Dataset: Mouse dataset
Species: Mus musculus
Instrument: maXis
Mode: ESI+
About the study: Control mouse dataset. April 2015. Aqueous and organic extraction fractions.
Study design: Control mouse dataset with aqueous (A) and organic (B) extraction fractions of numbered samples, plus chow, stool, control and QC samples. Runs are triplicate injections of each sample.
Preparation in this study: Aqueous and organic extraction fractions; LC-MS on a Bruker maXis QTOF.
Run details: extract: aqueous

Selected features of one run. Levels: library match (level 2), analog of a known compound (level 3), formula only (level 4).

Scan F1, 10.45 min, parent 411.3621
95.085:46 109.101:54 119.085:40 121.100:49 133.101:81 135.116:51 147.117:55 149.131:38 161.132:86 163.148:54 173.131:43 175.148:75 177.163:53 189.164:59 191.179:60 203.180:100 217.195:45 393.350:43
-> Ion formula C29H47O+; adduct and structure open. Likely class: Prenol lipids.
Annotated peaks: 95.085 C7H11+; 109.101 C8H13+; 119.085 C9H11+; 121.100 C9H13+; 133.101 C10H13+; 135.116 C10H15+; 147.117 C11H15+; 149.131 C11H17+; 161.132 C12H17+; 163.148 C12H19+; 173.131 C13H17+; 175.148 C13H19+; 177.163 C13H21+; 191.179 C14H23+; 203.180 C15H23+; 217.195 C16H25+ (C13H22O lost); 393.350 C29H45+ (H2O lost)

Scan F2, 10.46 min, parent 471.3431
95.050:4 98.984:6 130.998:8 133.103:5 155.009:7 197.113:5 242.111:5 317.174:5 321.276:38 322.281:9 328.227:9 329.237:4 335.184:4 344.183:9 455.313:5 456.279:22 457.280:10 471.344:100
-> Unassigned.

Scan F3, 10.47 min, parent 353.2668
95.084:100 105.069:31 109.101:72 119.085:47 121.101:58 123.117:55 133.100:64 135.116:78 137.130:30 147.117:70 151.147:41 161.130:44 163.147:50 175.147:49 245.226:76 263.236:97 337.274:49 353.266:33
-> Formula C21H36O4 ([M+H]+), rings plus double bonds: 4. No structure assigned.
Annotated peaks: 95.084 C7H11+; 105.069 C8H9+; 109.101 C8H13+; 119.085 C9H11+; 121.101 C9H13+; 123.117 C9H15+; 133.100 C10H13+; 135.116 C10H15+; 147.117 C11H15+; 151.147 C11H19+; 163.147 C12H19+ (C9H18O4 lost); 175.147 C13H19+ (C8H18O4 lost); 245.226 C18H29+ (C3H8O4 lost); 263.236 C18H31O+ (C3H6O3 lost); 353.266 C21H37O4+ precursor

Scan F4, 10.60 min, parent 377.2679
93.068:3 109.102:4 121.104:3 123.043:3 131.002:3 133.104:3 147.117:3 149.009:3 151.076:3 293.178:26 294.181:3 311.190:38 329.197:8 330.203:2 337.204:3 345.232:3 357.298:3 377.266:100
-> Unknown.

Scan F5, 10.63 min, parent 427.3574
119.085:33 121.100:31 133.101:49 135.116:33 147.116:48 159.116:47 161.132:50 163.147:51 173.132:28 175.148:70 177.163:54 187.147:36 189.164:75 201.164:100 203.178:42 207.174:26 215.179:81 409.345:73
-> Ion formula C29H47O2+; adduct and structure open.
Annotated peaks: 119.085 C9H11+; 121.100 C9H13+; 133.101 C10H13+; 135.116 C10H15+; 147.116 C11H15+; 159.116 C12H15+; 161.132 C12H17+; 163.147 C12H19+; 173.132 C13H17+; 175.148 C13H19+; 177.163 C13H21+; 187.147 C14H19+; 189.164 C14H21+; 201.164 C15H21+; 203.178 C15H23+; 207.174 C14H23O+; 215.179 C16H23+; 409.345 C29H45O+ (H2O lost)

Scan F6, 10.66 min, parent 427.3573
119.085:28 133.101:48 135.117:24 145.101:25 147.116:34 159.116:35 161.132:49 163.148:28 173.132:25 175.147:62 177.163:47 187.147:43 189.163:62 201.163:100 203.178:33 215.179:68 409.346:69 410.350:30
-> Ion formula C29H47O2+; adduct and structure open.
Annotated peaks: 119.085 C9H11+; 133.101 C10H13+; 135.117 C10H15+; 145.101 C11H13+; 147.116 C11H15+; 159.116 C12H15+; 161.132 C12H17+; 163.148 C12H19+; 173.132 C13H17+; 175.147 C13H19+; 177.163 C13H21+; 187.147 C14H19+; 189.163 C14H21+; 201.163 C15H21+; 203.178 C15H23+; 215.179 C16H23+; 409.346 C29H45O+ (H2O lost)

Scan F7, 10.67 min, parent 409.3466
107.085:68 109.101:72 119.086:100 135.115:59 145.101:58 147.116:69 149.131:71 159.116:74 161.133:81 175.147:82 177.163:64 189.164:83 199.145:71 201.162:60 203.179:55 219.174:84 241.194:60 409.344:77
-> Ion formula C29H45O+; adduct and structure open.
Annotated peaks: 107.085 C8H11+; 109.101 C8H13+; 119.086 C9H11+; 135.115 C10H15+; 145.101 C11H13+; 147.116 C11H15+; 149.131 C11H17+; 159.116 C12H15+; 161.133 C12H17+; 175.147 C13H19+; 177.163 C13H21+; 189.164 C14H21+; 201.162 C15H21+; 203.179 C15H23+; 219.174 C15H23O+ (C14H22 lost); 241.194 C18H25+ (C11H20O lost); 409.344 C29H45O+ precursor

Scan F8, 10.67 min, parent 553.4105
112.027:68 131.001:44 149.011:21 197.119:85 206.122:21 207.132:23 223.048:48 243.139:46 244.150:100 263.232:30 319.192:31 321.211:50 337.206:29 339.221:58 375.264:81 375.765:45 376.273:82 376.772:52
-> Unassigned.

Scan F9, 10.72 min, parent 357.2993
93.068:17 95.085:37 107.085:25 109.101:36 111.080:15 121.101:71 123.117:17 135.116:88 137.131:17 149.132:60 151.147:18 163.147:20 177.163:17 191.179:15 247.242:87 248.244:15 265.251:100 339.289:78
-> Tentative: MG 18:1 (C21H40O4, [M+H]+).
Annotated peaks: 95.085 C7H11+; 107.085 C8H11+; 109.101 C8H13+; 111.080 C7H11O+; 121.101 C9H13+; 123.117 C9H15+; 135.116 C10H15+; 137.131 C10H17+; 149.132 C11H17+; 151.147 C11H19+; 163.147 C12H19+ (C9H22O4 lost); 177.163 C13H21+ (C8H20O4 lost); 191.179 C14H23+ (C7H18O4 lost); 247.242 C18H31+ (C3H10O4 lost); 265.251 C18H33O+ (C3H8O3 lost); 339.289 C21H39O3+ (H2O lost)

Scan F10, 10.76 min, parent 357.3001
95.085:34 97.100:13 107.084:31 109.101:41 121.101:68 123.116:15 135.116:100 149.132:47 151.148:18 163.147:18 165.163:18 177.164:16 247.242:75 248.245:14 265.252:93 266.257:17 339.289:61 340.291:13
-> Tentative: MG 18:1 (C21H40O4, [M+H]+).
Annotated peaks: 95.085 C7H11+; 97.100 C7H13+; 107.084 C8H11+; 109.101 C8H13+; 121.101 C9H13+; 123.116 C9H15+; 135.116 C10H15+; 149.132 C11H17+; 151.148 C11H19+; 163.147 C12H19+ (C9H22O4 lost); 165.163 C12H21+ (C9H20O4 lost); 177.164 C13H21+ (C8H20O4 lost); 247.242 C18H31+ (C3H10O4 lost); 265.252 C18H33O+ (C3H8O3 lost); 339.289 C21H39O3+ (H2O lost)

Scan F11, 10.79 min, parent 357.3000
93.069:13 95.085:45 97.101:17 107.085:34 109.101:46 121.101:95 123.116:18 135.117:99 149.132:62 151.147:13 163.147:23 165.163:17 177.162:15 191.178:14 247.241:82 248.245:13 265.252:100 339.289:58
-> Tentative: MG 18:1 (C21H40O4, [M+H]+). Double-bond position and branching are not determined.
Annotated peaks: 93.069 C7H9+; 95.085 C7H11+; 97.101 C7H13+; 107.085 C8H11+; 109.101 C8H13+; 121.101 C9H13+; 123.116 C9H15+; 135.117 C10H15+; 149.132 C11H17+; 151.147 C11H19+; 163.147 C12H19+ (C9H22O4 lost); 165.163 C12H21+ (C9H20O4 lost); 177.162 C13H21+ (C8H20O4 lost); 191.178 C14H23+ (C7H18O4 lost); 247.241 C18H31+ (C3H10O4 lost); 265.252 C18H33O+ (C3H8O3 lost); 339.289 C21H39O3+ (H2O lost)

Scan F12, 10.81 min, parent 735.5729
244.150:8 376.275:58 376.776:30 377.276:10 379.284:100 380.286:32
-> Ion formula C42H80NaO8+; adduct and structure open.
Annotated peaks: 376.275 C27H36O+•; 379.284 C23H39O4+

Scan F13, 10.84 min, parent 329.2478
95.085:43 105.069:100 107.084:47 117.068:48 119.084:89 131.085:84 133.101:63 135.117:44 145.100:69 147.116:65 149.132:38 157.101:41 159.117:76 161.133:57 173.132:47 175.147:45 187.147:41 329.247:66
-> Ion formula C22H33O2+; adduct and structure open.
Annotated peaks: 95.085 C7H11+; 105.069 C8H9+; 119.084 C9H11+; 131.085 C10H11+ (C12H22O2 lost); 133.101 C10H13+ (C12H20O2 lost); 135.117 C10H15+ (C12H18O2 lost); 145.100 C11H13+ (C11H20O2 lost); 147.116 C11H15+ (C11H18O2 lost); 149.132 C11H17+ (C11H16O2 lost); 157.101 C12H13+ (C10H20O2 lost); 159.117 C12H15+ (C10H18O2 lost); 161.133 C12H17+ (C10H16O2 lost); 173.132 C13H17+ (C9H16O2 lost); 175.147 C13H19+ (C9H14O2 lost); 187.147 C14H19+ (C8H14O2 lost); 329.247 C22H33O2+ precursor

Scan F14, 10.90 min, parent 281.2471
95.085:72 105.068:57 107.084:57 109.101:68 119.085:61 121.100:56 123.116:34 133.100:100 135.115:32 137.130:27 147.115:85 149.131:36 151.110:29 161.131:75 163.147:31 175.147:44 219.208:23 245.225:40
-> Ion formula C18H33O2+; adduct and structure open.
Annotated peaks: 95.085 C7H11+ (C11H22O2 lost); 107.084 C8H11+ (C10H22O2 lost); 109.101 C8H13+ (C10H20O2 lost); 119.085 C9H11+ (C9H22O2 lost); 121.100 C9H13+ (C9H20O2 lost); 123.116 C9H15+ (C9H18O2 lost); 133.100 C10H13+ (C8H20O2 lost); 147.115 C11H15+ (C7H18O2 lost); 163.147 C12H19+ (C6H14O2 lost); 245.225 C18H29+ (2 H2O lost)

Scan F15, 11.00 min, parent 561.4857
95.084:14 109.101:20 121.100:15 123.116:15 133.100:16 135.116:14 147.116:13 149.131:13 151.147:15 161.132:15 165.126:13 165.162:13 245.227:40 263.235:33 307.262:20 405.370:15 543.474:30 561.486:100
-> Ion formula C36H65O4+; adduct and structure open.
Annotated peaks: 109.101 C8H13+; 121.100 C9H13+; 123.116 C9H15+; 133.100 C10H13+; 135.116 C10H15+; 147.116 C11H15+; 151.147 C11H19+; 161.132 C12H17+; 165.126 C11H17O+; 165.162 C12H21+; 245.227 C18H29+; 263.235 C18H31O+; 307.262 C20H35O2+; 405.370 C27H49O2+ (C9H16O2 lost); 543.474 C36H63O3+ (H2O lost); 561.486 C36H65O4+ precursor

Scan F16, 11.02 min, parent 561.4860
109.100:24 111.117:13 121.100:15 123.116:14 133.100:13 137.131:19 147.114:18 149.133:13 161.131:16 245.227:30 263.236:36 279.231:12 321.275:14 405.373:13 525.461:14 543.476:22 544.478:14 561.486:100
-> Ion formula C36H65O4+; adduct and structure open.
Annotated peaks: 111.117 C8H15+; 121.100 C9H13+; 123.116 C9H15+; 133.100 C10H13+; 137.131 C10H17+; 161.131 C12H17+; 263.236 C18H31O+; 279.231 C18H31O2+; 405.373 C27H49O2+ (C9H16O2 lost); 543.476 C36H63O3+ (H2O lost); 561.486 C36H65O4+ precursor

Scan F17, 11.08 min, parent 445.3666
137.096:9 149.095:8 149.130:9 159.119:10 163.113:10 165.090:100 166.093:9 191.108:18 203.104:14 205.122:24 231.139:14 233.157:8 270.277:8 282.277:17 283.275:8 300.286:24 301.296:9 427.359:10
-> Ion formula C29H49O3+; adduct and structure open.
Annotated peaks: 137.096 C9H13O+; 149.095 C10H13O+; 165.090 C10H13O2+; 205.122 C13H17O2+

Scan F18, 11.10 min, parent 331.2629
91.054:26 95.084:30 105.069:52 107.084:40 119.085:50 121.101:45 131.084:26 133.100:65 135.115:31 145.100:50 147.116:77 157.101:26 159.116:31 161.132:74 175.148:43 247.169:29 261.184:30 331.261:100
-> Ion formula C22H35O2+; adduct and structure open.
Annotated peaks: 91.054 C7H7+; 95.084 C7H11+; 105.069 C8H9+; 119.085 C9H11+; 121.101 C9H13+; 133.100 C10H13+ (C12H22O2 lost); 145.100 C11H13+ (C11H22O2 lost); 147.116 C11H15+ (C11H20O2 lost); 157.101 C12H13+ (C10H22O2 lost); 159.116 C12H15+ (C10H20O2 lost); 161.132 C12H17+ (C10H18O2 lost); 175.148 C13H19+ (C9H16O2 lost); 247.169 C16H23O2+ (C6H12 lost); 261.184 C17H25O2+ (C5H10 lost); 331.261 C22H35O2+ precursor

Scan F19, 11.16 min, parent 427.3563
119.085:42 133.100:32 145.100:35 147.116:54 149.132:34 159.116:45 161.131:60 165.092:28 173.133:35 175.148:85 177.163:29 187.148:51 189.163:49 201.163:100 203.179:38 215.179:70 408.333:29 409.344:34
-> Ion formula C29H47O2+; adduct and structure open.
Annotated peaks: 119.085 C9H11+; 133.100 C10H13+; 145.100 C11H13+; 147.116 C11H15+; 149.132 C11H17+; 159.116 C12H15+; 161.131 C12H17+; 173.133 C13H17+; 175.148 C13H19+; 177.163 C13H21+; 187.148 C14H19+; 189.163 C14H21+; 201.163 C15H21+; 203.179 C15H23+; 215.179 C16H23+; 409.344 C29H45O+ (H2O lost)

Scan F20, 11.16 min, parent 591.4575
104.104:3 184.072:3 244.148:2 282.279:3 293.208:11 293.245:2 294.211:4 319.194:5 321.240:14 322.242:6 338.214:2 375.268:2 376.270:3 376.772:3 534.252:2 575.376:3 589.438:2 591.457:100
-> No confident match or formula.
